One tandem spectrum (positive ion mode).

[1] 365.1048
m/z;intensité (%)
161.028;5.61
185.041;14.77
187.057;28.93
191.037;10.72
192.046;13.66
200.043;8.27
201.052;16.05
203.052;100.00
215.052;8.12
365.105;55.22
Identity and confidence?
Ion formula C12H22NaO11+; adduct and structure open. Class: Organooxygen compounds. Confidence 0.91. RT = 0.3 min.
Fragment ions: 365.105 C12H22NaO11+ precursor; 215.052 C7H12NaO6+ loss of C5H10O5; 203.052 C6H12NaO6+ loss of C6H10O5; 187.057 C6H12NaO5+ loss of C6H10O6; 185.041 C6H10NaO5+ loss of C6H12O6

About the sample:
Source given for the study: food fermentation metagenome
Instrument: maXis
Preparation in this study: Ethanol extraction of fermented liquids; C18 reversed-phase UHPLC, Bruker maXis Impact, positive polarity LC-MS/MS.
Study design: Untargeted LC-MS/MS metabolomics of commercial and homemade fermented beverages and related liquid foods (beer, wine, kombucha, spirits, kefir and others) from the Global FoodOmics project. Samples differ by product type and there is no experimental intervention.
Extract: ethanol
Material: Whiskey
Setting: beverage
Food ontology: grain/grass
Method: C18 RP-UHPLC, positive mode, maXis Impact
Data set: GFOP - Food - Plate3 fermentedLQ
